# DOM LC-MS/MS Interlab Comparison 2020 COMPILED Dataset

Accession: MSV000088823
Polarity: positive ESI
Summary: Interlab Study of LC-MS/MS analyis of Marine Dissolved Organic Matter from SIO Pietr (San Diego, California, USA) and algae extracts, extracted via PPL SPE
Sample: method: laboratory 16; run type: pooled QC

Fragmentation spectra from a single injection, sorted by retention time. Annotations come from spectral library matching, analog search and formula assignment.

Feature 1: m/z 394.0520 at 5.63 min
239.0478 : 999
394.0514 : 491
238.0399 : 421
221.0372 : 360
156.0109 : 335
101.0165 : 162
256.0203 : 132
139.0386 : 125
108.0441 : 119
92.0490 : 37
Best formula C16H15N3O5S2 as [M+H]+; not identified further.
Assigned peaks: 101.0165 C3H5N2S+ | 108.0441 C6H6NO+ | 139.0386 C7H7O3+ | 156.0109 C6H6NO2S+ | 221.0372 C10H9N2O2S+ loss of C6H7NO3S | 238.0399 C10H10N2O3S+• | 239.0478 C10H11N2O3S+ loss of C6H5NO2S | 256.0203 C9H10N3O2S2+ loss of C7H6O3 | 394.0514 precursor

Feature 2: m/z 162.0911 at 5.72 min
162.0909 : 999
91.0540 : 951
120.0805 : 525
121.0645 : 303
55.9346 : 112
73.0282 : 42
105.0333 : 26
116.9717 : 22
Composition C10H12NO+; not identified further. Confidence 0.99.
Assigned peaks: 91.0540 C7H7+ loss of C3H5NO | 120.0805 C8H10N+ loss of C2H2O | 121.0645 C8H9O+ loss of C2H3N | 162.0909 precursor

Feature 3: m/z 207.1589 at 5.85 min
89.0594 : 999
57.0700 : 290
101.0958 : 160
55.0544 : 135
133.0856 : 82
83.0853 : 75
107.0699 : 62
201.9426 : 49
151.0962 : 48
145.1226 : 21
Triethylene glycol monobutyl ether, CCCCOCCOCCOCCO or a close isomer (C10H22O4, [M+H]+). Class: Organooxygen compounds. Confidence 0.95.
Possible structures for C10H22O4 [M+H]+ (probability): Triethylene glycol monobutyl ether, CCCCOCCOCCOCCO, p=0.47 | something else, p=0.53
Assigned peaks: 55.0544 C4H7+ loss of C6H16O4 | 57.0700 C4H9+ loss of C6H14O4 | 83.0853 C6H11+ loss of C4H12O4 | 89.0594 C4H9O2+ loss of C6H14O2 | 101.0958 C6H13O+ loss of C4H10O3 | 107.0699 C4H11O3+ loss of C6H12O | 133.0856 C6H13O3+ loss of C4H10O | 151.0962 C6H15O4+ loss of C4H8

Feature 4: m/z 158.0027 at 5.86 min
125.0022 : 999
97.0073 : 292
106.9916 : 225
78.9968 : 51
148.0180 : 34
Unassigned.

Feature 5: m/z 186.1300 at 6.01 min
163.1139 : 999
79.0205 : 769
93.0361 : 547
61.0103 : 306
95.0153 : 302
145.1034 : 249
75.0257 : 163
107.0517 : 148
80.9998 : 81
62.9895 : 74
No annotation.

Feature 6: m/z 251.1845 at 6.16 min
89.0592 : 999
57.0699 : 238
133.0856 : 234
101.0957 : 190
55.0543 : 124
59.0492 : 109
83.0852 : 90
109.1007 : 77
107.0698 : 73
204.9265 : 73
Level 3: C12H26O5 | [M+H]+ | Tetraethyleneglycol monobutyl ether or isomer | C(C)CCOCCOCCOCCOCCO.
Assigned peaks: 55.0543 C4H7+ loss of C8H20O5 | 57.0699 C4H9+ loss of C8H18O5 | 59.0492 C3H7O+ loss of C9H20O4 | 83.0852 C6H11+ loss of C6H16O5 | 89.0592 C4H9O2+ loss of C8H18O3 | 101.0957 C6H13O+ loss of C6H14O4 | 107.0698 C4H11O3+ loss of C8H16O2 | 133.0856 C6H13O3+ loss of C6H14O2

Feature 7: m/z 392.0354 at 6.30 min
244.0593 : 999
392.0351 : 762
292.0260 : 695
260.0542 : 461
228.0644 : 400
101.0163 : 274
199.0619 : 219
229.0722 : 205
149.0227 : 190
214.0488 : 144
Ion C16H14N3O5S2+, likely [M+H]+ of C16H13N3O5S2; structure open. Class: Benzene and substituted derivatives. Confidence 0.95.
Assigned peaks: 101.0163 C3H5N2S+ | 149.0227 C8H5O3+ | 228.0644 C13H10NO3+ loss of C3H4N2O2S2 | 229.0722 C13H11NO3+• | 244.0593 C13H10NO4+ loss of C3H4N2OS2 | 260.0542 C13H10NO5+ loss of C3H4N2S2 | 292.0260 C13H10NO5S+ loss of C3H4N2S | 392.0351 precursor

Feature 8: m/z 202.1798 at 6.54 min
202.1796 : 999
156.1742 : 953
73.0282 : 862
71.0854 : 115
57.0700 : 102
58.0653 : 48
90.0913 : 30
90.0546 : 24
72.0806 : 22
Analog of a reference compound (CCCCCCCCNC(C)(C)C(=O)O); mass difference -14.0157, -CH2. Likely C11H23NO2, observed as [M+H]+. Reads as one CH2 fewer (demethylated form or lower homolog). The scaffold is a hypothesis.
Assigned peaks: 57.0700 C4H9+ loss of C7H15NO2 | 58.0653 C3H8N+ loss of C8H16O2 | 71.0854 C5H11+ loss of C6H13NO2 | 73.0282 C3H5O2+ loss of C8H19N | 90.0546 C3H8NO2+ loss of C8H16 | 156.1742 C10H22N+ loss of CH2O2 | 202.1796 precursor

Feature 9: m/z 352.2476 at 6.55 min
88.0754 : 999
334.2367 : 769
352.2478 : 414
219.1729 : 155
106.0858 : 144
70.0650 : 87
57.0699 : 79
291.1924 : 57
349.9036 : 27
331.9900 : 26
Ion C20H34NO4+, likely [M+H]+ of C20H33NO4; structure open. Class: Benzene and substituted derivatives. Confidence 0.95.
Possible structures for C20H33NO4 [M+H]+ (probability): CC(C)(C)c1cc(CC(=O)N(CCO)CCO)cc(C(C)(C)C)c1O (in silico), p=0.13 | something else, p=0.87
Assigned peaks: 57.0699 C4H9+ | 70.0650 C4H8N+ | 88.0754 C4H10NO+ | 106.0858 C4H12NO2+ | 219.1729 C15H23O+ loss of C5H11NO3 | 334.2367 C20H32NO3+ loss of H2O | 352.2478 precursor

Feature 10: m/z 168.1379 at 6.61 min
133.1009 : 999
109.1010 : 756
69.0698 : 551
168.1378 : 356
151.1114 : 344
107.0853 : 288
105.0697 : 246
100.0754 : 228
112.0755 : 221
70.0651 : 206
Composition C10H18NO+; not identified further. Confidence 0.99.
Assigned peaks: 69.0698 C5H9+ loss of C5H9NO | 70.0651 C4H8N+ loss of C6H10O | 100.0754 C5H10NO+ loss of C5H8 | 105.0697 C8H9+ loss of C2H9NO | 107.0853 C8H11+ loss of C2H7NO | 109.1010 C8H13+ loss of C2H5NO | 112.0755 C6H10NO+ loss of C4H8 | 133.1009 C10H13+ loss of H2O + NH3 | 151.1114 C10H15O+ loss of NH3 | 168.1378 precursor

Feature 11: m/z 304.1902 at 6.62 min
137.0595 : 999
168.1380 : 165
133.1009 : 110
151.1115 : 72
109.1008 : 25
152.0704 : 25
Level 3: related to the [M+H-H2O]+ ion of 3-hydroxydecanoyl dopamine, CCCCCCCC(O)CC(=O)NCCc1ccc(O)c(O)c1, with -H2 (-2.0157 Da). Ion formula C18H26NO3+. The scaffold is a hypothesis.
Assigned peaks: 109.1008 C8H13+ loss of C10H13NO3 | 133.1009 C10H13+ loss of C8H13NO3 | 137.0595 C8H9O2+ loss of C10H17NO | 151.1115 C10H15O+ loss of C8H11NO2 | 152.0704 C8H10NO2+ loss of C10H16O | 168.1380 C10H18NO+ loss of C8H8O2

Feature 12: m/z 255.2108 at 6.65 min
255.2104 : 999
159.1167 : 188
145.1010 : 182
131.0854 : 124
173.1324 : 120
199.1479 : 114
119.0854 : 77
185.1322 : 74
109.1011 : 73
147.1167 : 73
Composition C19H27+; not identified further. Confidence 1.00.
Assigned peaks: 109.1011 C8H13+ loss of C11H14 | 119.0854 C9H11+ loss of C10H16 | 131.0854 C10H11+ loss of C9H16 | 145.1010 C11H13+ loss of C8H14 | 147.1167 C11H15+ loss of C8H12 | 159.1167 C12H15+ loss of C7H12 | 173.1324 C13H17+ loss of C6H10 | 185.1322 C14H17+ loss of C5H10 | 199.1479 C15H19+ loss of C4H8 | 255.2104 precursor

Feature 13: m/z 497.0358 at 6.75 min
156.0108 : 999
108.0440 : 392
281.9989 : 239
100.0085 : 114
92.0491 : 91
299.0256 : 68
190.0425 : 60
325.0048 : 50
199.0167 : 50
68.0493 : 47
Ion C17H17N6O6S3+, likely [M+H]+ of C17H16N6O6S3; structure open. Class: Benzene and substituted derivatives. Confidence 0.99.
Assigned peaks: 68.0493 C4H6N+ | 92.0491 C6H6N+ | 108.0440 C6H6NO+ | 156.0108 C6H6NO2S+ | 190.0425 C9H8N3S+ | 299.0256 C10H11N4O3S2+ loss of C7H6N2O3S

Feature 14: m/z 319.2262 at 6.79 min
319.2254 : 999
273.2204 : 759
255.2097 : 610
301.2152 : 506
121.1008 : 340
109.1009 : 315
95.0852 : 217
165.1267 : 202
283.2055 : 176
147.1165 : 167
Ion C20H31O3+, likely [M+H]+ of C20H30O3; structure open. Class: Prenol lipids. Confidence 0.94.
Possible structures (probability): Isosteviol, CC12CCC3C(CCC4C(C)(C(=O)O)CCCC34C)(CC1=O)C2 as [M+H]+, p=0.23 | Steviol, C=C1CC23CCC4C(C)(C(=O)O)CCCC4(C)C2CCC1(O)C3 as [M+H]+, p=0.12 | C=C1CCC2C(C)(C(=O)O)CCCC2(C)C1CCC(=CCO)CO as [M+H-H2O]+, p=0.08 | something else, p=0.57
Assigned peaks: 95.0852 C7H11+ | 109.1009 C8H13+ | 121.1008 C9H13+ loss of C11H18O3 | 147.1165 C11H15+ loss of C9H16O3 | 165.1267 C11H17O+ loss of C9H14O2 | 255.2097 C19H27+ loss of CH2O2 + H2O | 273.2204 C19H29O+ loss of CH2O2 | 283.2055 C20H27O+ loss of 2 H2O | 301.2152 C20H29O2+ loss of H2O | 319.2254 precursor

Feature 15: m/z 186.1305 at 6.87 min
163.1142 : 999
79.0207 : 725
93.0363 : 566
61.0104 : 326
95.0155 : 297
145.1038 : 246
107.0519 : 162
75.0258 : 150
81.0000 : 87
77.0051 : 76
Unknown.

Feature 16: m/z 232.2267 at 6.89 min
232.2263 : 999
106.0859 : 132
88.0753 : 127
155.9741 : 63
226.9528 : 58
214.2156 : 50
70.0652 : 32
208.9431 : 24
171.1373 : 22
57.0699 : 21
Composition C13H30NO2+; not identified further. Confidence 1.00.
Assigned peaks: 57.0699 C4H9+ loss of C9H21NO2 | 214.2156 C13H28NO+ loss of H2O | 232.2263 precursor

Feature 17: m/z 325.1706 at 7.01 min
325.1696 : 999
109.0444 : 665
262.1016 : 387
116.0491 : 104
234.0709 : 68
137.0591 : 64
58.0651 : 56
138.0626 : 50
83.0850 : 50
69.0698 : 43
Neutral formula C20H21FN2O ([M+H]+); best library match Citalopram, SMILES CN(C)CCCC1(c2ccc(F)cc2)OCc2cc(C#N)ccc21. Class: Benzene and substituted derivatives.
Assigned peaks: 58.0651 C3H8N+ dimethyliminium | 109.0444 C7H6F+ fluorobenzyl | 116.0491 C8H6N+ | 262.1016 C18H13FN+ loss of C2H9NO | 325.1696 precursor

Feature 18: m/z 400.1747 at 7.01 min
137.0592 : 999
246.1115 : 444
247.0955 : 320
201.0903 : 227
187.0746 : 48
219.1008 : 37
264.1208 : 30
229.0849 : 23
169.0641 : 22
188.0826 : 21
Ion C22H26NO6+, likely [M+H]+ of C22H25NO6; structure open. Confidence 0.89.
Assigned peaks: 137.0592 C8H9O2+ | 187.0746 C12H11O2+ | 201.0903 C13H13O2+ loss of C9H13NO4 | 246.1115 C14H16NO3+ loss of C8H10O3 | 247.0955 C14H15O4+ loss of C8H11NO2

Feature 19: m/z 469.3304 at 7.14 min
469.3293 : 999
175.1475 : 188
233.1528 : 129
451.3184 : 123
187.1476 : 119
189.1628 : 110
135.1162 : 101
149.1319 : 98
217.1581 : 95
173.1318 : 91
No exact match. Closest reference: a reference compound, C=C(C)C1CCC2(C(=O)O)CCC3(C)C(CCC4C5(C)CCC(=O)C(C)(C)C5C(O)CC43C)C12 ([M+H]+ 471.3469), shifted by -2.0157 (-H2). Likely C30H44O4, observed as [M+H]+. The link is tentative.
Assigned peaks: 135.1162 C10H15+ | 149.1319 C11H17+ | 173.1318 C13H17+ | 175.1475 C13H19+ | 187.1476 C14H19+ | 189.1628 C14H21+ | 217.1581 C15H21O+ | 451.3184 C30H43O3+ loss of H2O | 469.3293 precursor

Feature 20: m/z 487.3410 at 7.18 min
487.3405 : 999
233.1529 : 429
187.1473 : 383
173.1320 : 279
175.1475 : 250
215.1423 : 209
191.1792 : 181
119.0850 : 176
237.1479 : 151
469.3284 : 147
Composition C30H47O5+; not identified further. Class: Prenol lipids. Confidence 1.00.
Assigned peaks: 119.0850 C9H11+ | 173.1320 C13H17+ | 175.1475 C13H19+ | 187.1473 C14H19+ | 191.1792 C14H23+ | 215.1423 C15H19O+ | 233.1529 C15H21O2+ | 237.1479 C14H21O3+ | 487.3405 precursor

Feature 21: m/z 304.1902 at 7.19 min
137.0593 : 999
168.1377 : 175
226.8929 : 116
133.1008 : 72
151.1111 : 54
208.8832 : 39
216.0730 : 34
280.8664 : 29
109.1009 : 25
Composition C18H26NO3+; not identified further. Class: Phenols. Confidence 1.00.
Assigned peaks: 133.1008 C10H13+ loss of C8H13NO3 | 137.0593 C8H9O2+ loss of C10H17NO | 151.1111 C10H15O+ loss of C8H11NO2 | 168.1377 C10H18NO+ loss of C8H8O2

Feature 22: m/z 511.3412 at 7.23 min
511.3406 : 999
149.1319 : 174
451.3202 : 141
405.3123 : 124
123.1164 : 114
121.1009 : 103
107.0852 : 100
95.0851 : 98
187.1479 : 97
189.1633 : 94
Composition C32H47O5+; not identified further. Confidence 1.00.
Assigned peaks: 95.0851 C7H11+ | 107.0852 C8H11+ | 121.1009 C9H13+ | 123.1164 C9H15+ | 149.1319 C11H17+ | 187.1479 C14H19+ | 189.1633 C14H21+ | 451.3202 C30H43O3+ loss of C2H4O2 | 511.3406 precursor

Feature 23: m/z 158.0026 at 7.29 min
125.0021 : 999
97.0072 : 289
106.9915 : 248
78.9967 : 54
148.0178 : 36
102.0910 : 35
No annotation.

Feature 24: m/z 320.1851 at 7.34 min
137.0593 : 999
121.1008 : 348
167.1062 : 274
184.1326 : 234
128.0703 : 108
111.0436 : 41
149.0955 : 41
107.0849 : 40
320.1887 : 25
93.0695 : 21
Composition C18H26NO4+; not identified further. Class: Phenols. Confidence 1.00.
Assigned peaks: 107.0849 C8H11+ | 111.0436 C6H7O2+ | 121.1008 C9H13+ loss of C9H13NO4 | 128.0703 C6H10NO2+ loss of C12H16O2 | 137.0593 C8H9O2+ loss of C10H17NO2 | 149.0955 C10H13O+ loss of C8H13NO3 | 167.1062 C10H15O2+ loss of C8H11NO2 | 184.1326 C10H18NO2+ loss of C8H8O2

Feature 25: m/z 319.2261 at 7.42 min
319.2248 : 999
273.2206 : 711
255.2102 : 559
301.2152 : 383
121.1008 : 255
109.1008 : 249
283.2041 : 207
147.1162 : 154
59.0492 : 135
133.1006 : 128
Ion C20H31O3+, likely [M+H]+ of C20H30O3; structure open. Class: Prenol lipids. Confidence 0.92.
Possible structures (probability): Isosteviol, CC12CCC3C(CCC4C(C)(C(=O)O)CCCC34C)(CC1=O)C2 as [M+H]+, p=0.23 | Steviol, C=C1CC23CCC4C(C)(C(=O)O)CCCC4(C)C2CCC1(O)C3 as [M+H]+, p=0.12 | C=C1CCC2C(C)(C(=O)O)CCCC2(C)C1CCC(=CCO)CO as [M+H-H2O]+, p=0.08 | something else, p=0.57
Assigned peaks: 59.0492 C3H7O+ | 109.1008 C8H13+ | 121.1008 C9H13+ loss of C11H18O3 | 133.1006 C10H13+ loss of C10H18O3 | 147.1162 C11H15+ loss of C9H16O3 | 255.2102 C19H27+ loss of CH2O2 + H2O | 273.2206 C19H29O+ loss of CH2O2 | 283.2041 C20H27O+ loss of 2 H2O | 301.2152 C20H29O2+ loss of H2O | 319.2248 precursor

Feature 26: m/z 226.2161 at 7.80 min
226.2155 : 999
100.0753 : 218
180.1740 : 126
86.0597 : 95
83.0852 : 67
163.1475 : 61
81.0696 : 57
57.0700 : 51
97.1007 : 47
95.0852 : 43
Composition C14H28NO+; not identified further. Confidence 0.99.
Assigned peaks: 57.0700 C4H9+ loss of C10H19NO | 81.0696 C6H9+ loss of C8H19NO | 83.0852 C6H11+ loss of C8H17NO | 86.0597 C4H8NO+ loss of C10H20 | 95.0852 C7H11+ loss of C7H17NO | 97.1007 C7H13+ loss of C7H15NO | 100.0753 C5H10NO+ loss of C9H18 | 163.1475 C12H19+ loss of C2H9NO | 180.1740 C12H22N+ loss of C2H6O | 226.2155 precursor

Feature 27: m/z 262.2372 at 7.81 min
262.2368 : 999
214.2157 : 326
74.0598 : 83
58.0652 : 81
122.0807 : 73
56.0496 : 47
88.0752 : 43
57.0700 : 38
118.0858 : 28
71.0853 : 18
Composition C14H32NO3+; not identified further. Confidence 0.98.
Assigned peaks: 56.0496 C3H6N+ | 57.0700 C4H9+ | 58.0652 C3H8N+ | 71.0853 C5H11+ loss of C9H21NO3 | 74.0598 C3H8NO+ loss of C11H24O2 | 88.0752 C4H10NO+ loss of C10H22O2 | 118.0858 C5H12NO2+ loss of C9H20O | 122.0807 C4H12NO3+ loss of C10H20 | 214.2157 C13H28NO+ loss of CH4O2 | 262.2368 precursor

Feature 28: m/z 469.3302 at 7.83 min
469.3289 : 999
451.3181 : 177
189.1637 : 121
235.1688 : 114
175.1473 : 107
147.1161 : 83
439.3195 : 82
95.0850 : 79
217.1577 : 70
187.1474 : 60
Composition C30H45O4+; not identified further. Class: Prenol lipids. Confidence 1.00.
Assigned peaks: 95.0850 C7H11+ | 147.1161 C11H15+ | 175.1473 C13H19+ | 187.1474 C14H19+ | 189.1637 C14H21+ | 217.1577 C15H21O+ | 235.1688 C15H23O2+ | 439.3195 C29H43O3+ loss of CH2O | 451.3181 C30H43O3+ loss of H2O | 469.3289 precursor

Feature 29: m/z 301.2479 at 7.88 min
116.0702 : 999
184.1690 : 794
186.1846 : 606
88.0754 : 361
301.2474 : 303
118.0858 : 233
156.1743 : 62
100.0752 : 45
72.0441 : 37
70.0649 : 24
Composition C16H33N2O3+; not identified further. Confidence 0.96.
Assigned peaks: 88.0754 C4H10NO+ | 100.0752 C5H10NO+ | 116.0702 C5H10NO2+ loss of C11H23NO | 118.0858 C5H12NO2+ loss of C11H21NO | 156.1743 C10H22N+ loss of C6H11NO3 | 184.1690 C11H22NO+ loss of C5H11NO2 | 186.1846 C11H24NO+ loss of C5H9NO2 | 301.2474 precursor

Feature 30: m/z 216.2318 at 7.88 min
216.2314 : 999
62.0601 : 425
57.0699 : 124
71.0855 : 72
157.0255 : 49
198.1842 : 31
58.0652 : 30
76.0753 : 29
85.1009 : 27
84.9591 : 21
Ion C13H30NO+, likely [M+H]+ of C13H29NO; structure open. Confidence 0.96.
Possible structures for C13H29NO [M+H]+ (probability): 2-(undecan-2-ylamino)ethanol, CCCCCCCCCC(C)NCCO, p=0.28 | something else, p=0.72
Assigned peaks: 57.0699 C4H9+ loss of C9H21NO | 58.0652 C3H8N+ loss of C10H22O | 62.0601 C2H8NO+ loss of C11H22 | 71.0855 C5H11+ loss of C8H19NO | 76.0753 C3H10NO+ loss of C10H20 | 85.1009 C6H13+ loss of C7H17NO | 216.2314 precursor

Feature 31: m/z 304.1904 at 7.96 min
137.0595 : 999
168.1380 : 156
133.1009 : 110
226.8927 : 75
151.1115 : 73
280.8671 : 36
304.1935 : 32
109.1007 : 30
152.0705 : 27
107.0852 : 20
Composition C18H26NO3+; not identified further. Class: Phenols. Confidence 1.00.
Assigned peaks: 133.1009 C10H13+ loss of C8H13NO3 | 137.0595 C8H9O2+ loss of C10H17NO | 151.1115 C10H15O+ loss of C8H11NO2 | 168.1380 C10H18NO+ loss of C8H8O2 | 304.1935 precursor

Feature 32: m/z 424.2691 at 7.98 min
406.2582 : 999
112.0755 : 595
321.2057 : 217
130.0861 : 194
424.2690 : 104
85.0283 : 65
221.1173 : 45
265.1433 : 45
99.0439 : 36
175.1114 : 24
Ion C23H38NO6+, likely [M+H]+ of C23H37NO6; structure open. Confidence 0.72.
Assigned peaks: 85.0283 C4H5O2+ | 112.0755 C6H10NO+ | 130.0861 C6H12NO2+ | 221.1173 C13H17O3+ | 265.1433 C15H21O4+ loss of C8H17NO2 | 321.2057 C19H29O4+ loss of C4H9NO2 | 406.2582 C23H36NO5+ loss of H2O | 424.2690 precursor

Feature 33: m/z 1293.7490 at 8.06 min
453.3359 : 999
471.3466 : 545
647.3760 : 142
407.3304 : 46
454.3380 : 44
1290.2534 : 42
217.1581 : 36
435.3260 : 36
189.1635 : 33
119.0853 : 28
Unknown.

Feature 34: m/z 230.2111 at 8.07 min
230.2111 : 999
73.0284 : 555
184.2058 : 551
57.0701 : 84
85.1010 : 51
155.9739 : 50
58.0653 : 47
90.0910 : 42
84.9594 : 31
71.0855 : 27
Ion C13H28NO2+, likely [M+H]+ of C13H27NO2; structure open. Confidence 0.96.
Assigned peaks: 57.0701 C4H9+ loss of C9H19NO2 | 58.0653 C3H8N+ loss of C10H20O2 | 71.0855 C5H11+ loss of C8H17NO2 | 73.0284 C3H5O2+ loss of C10H23N | 85.1010 C6H13+ loss of C7H15NO2 | 90.0910 C4H12NO+ loss of C9H16O | 184.2058 C12H26N+ loss of CH2O2 | 230.2111 precursor

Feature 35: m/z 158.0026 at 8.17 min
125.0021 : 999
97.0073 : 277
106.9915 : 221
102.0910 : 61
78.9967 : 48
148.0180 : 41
No annotation.

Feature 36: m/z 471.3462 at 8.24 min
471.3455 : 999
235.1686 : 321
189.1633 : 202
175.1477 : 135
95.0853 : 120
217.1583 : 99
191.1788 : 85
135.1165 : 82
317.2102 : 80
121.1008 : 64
Level 2: enoxolone | C30H46O4 | [M+H]+ | CC1(C(=O)O)CCC2(C)CCC3(C)C(=CC(=O)C4C5(C)CCC(O)C(C)(C)C5CCC43C)C2C1 The isomer CC1(C(=O)O)CCC2(C)CCC3(C)C(=C2C1)CC(=O)C1C2(C)CCC(O)C(C)(C)C2CCC13C fits about as well. Belongs to Lipids and lipid-like molecules / Prenol lipids.
Assigned peaks: 95.0853 C7H11+ | 121.1008 C9H13+ | 135.1165 C10H15+ | 175.1477 C13H19+ | 189.1633 C14H21+ | 191.1788 C14H23+ | 217.1583 C15H21O+ | 235.1686 C15H23O2+ | 317.2102 C20H29O3+ loss of C10H18O | 471.3455 precursor

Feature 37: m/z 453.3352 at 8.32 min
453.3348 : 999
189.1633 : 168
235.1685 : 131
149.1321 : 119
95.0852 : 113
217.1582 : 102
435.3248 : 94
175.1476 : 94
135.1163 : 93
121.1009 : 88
Composition C30H45O3+; not identified further. Class: Prenol lipids. Confidence 1.00.
Assigned peaks: 95.0852 C7H11+ | 121.1009 C9H13+ | 135.1163 C10H15+ | 149.1321 C11H17+ | 175.1476 C13H19+ | 189.1633 C14H21+ | 217.1582 C15H21O+ | 235.1685 C15H23O2+ | 435.3248 C30H43O2+ loss of H2O | 453.3348 precursor

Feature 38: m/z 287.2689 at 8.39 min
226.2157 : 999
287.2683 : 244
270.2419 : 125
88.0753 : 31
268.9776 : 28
Ion C16H35N2O2+, likely [M+H]+ of C16H34N2O2; structure open. Confidence 0.99.
Possible structures for C16H34N2O2 [M+H]+ (probability): N-[2-(2-hydroxyethylamino)ethyl]dodecanamide, CCCCCCCCCCCC(=O)NCCNCCO, p=0.23 | something else, p=0.77
Assigned peaks: 226.2157 C14H28NO+ loss of C2H7NO | 270.2419 C16H32NO2+ loss of NH3 | 287.2683 precursor
